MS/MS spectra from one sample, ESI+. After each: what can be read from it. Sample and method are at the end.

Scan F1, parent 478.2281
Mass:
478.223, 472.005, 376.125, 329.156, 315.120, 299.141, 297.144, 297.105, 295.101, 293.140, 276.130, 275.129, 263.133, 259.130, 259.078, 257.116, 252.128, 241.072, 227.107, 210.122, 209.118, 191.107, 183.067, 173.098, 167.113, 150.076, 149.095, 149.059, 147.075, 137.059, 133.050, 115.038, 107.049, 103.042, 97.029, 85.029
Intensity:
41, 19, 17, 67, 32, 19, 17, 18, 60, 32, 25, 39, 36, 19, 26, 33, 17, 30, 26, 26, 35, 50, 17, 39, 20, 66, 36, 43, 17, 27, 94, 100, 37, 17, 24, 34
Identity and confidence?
Composition C21H36NO11+; not identified further. Confidence 0.99. RT 2.7 min.
Fragment ions: 85.029 C4H5O2+; 97.029 C5H5O2+; 107.049 C7H7O+; 115.038 C5H7O3+; 133.050 C5H9O4+; 137.059 C8H9O2+; 149.059 C9H9O2+; 149.095 C10H13O+; 150.076 C5H12NO4+; 191.107 C12H15O2+; 209.118 C12H17O3+; 227.107 C15H15O2+; 241.072 C11H13O6+; 257.116 C16H17O3+; 295.101 C11H19O9+; 315.120 C18H19O5+; 329.156 C16H25O7+; 376.125 C15H22NO10+; 478.223 precursor

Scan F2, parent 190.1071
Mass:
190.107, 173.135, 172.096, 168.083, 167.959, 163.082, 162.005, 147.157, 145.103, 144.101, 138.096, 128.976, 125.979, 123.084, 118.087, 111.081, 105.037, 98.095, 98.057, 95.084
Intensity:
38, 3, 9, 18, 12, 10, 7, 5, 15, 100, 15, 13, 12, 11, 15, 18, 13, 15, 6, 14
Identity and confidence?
Composition C8H16NO4+; not identified further. Class: Carboxylic acids and derivatives. Confidence 0.95. RT 2.1 min.
Fragment ions: 95.084 C7H11+ (CH5NO4 lost); 111.081 C7H11O+ (CH5NO3 lost); 118.087 C5H12NO2+ (C3H4O2 lost); 144.101 C7H14NO2+ (CH2O2 lost); 172.096 C8H14NO3+ (H2O lost); 190.107 precursor

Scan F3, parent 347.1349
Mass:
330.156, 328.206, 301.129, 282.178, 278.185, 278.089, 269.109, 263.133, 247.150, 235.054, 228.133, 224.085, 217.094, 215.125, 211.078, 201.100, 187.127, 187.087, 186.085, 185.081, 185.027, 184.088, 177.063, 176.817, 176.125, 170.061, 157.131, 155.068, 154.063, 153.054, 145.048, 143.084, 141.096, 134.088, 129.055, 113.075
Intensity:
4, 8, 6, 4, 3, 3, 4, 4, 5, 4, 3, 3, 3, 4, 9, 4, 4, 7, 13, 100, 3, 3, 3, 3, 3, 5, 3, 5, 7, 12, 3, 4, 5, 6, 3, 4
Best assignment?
Ion C15H23O9+, likely [M+H]+ of C15H22O9; structure open. Confidence 0.91. RT 2.3 min.
Fragment ions: 143.084 C11H11+; 153.054 C8H9O3+; 185.081 C9H13O4+; 301.129 C14H21O7+ (CH2O2 lost)

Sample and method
Organism: Homo sapiens
Mass spectrometer: maXis
Clinical group: healthy
Time: week 9
Method: C18 positive ESI, maXis Q-TOF
Material: skin swab, Face
Treatment: personal products resumed
Project: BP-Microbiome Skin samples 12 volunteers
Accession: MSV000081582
